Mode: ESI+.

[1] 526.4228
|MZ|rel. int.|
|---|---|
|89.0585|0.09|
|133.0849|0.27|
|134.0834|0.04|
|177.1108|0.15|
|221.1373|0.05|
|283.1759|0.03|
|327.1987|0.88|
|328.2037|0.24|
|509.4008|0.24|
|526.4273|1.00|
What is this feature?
Precursor ion composition C34H56NO3+; no structure assigned. Elutes at 6.9 min.
Peak formulas, by exact mass: m/z 327.1987 C21H27O3+; m/z 509.4008 C34H53O3+ loss of NH3; m/z 526.4273 C34H56NO3+ precursor

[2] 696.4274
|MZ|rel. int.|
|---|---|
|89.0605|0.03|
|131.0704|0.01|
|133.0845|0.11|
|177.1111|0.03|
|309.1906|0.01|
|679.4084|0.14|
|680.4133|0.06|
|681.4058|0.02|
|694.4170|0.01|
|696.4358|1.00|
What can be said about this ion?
Ion formula C30H66NO16+; adduct and structure open. Class: Organooxygen compounds. Elutes at 3.1 min.
Peak formulas, by exact mass: m/z 89.0605 C4H9O2+; m/z 131.0704 C6H11O3+; m/z 133.0845 C6H13O3+; m/z 177.1111 C8H17O4+; m/z 309.1906 C14H29O7+; m/z 679.4084 C30H63O16+ loss of NH3; m/z 696.4358 C30H66NO16+ precursor

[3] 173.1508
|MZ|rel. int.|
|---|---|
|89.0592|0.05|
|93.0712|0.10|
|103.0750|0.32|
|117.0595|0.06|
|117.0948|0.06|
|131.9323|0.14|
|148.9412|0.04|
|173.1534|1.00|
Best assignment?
Likely formula C10H20O2 ([M+H]+, ion C10H21O2+). Elutes at 5.5 min.
Peak formulas, by exact mass: m/z 93.0712 C7H9+ loss of C3H12O2; m/z 103.0750 C5H11O2+ loss of C5H10; m/z 173.1534 C10H21O2+ precursor
Candidates for C10H20O2 [M+H]+, with the chance of each: Methyl nonanoate, CCCCCCCCC(=O)OC 9%; Capric acid, CCCCCCCCCC(=O)O 8%; other 83%

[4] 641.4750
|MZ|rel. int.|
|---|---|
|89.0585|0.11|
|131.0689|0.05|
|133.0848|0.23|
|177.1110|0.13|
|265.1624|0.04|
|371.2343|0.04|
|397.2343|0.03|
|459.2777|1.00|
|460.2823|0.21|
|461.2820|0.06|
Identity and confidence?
Likely formula C33H68O11 ([M+H]+, ion C33H69O11+). Class: Organooxygen compounds. Elutes at 6.9 min.
Peak formulas, by exact mass: m/z 89.0585 C4H9O2+; m/z 131.0689 C6H11O3+; m/z 133.0848 C6H13O3+; m/z 177.1110 C8H17O4+; m/z 459.2777 C20H43O11+
Candidates for C33H68O11 [M+H]+, with the chance of each: CCCCCCCCCCCC(C)OCCOCCOCCOCCOCCOCCOCCOCCOCCOCCO 24%; C13-Alcohol-10-ethoxylate, CCCCCCCCCCCCCOCCOCCOCCOCCOCCOCCOCCOCCOCCOCCO 4%; other 72%

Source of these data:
Organism: Homo sapiens
Instrument: maXis
Preparation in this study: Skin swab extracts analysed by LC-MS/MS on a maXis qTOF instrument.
Material: skin swab extract
Dataset: skin swabs
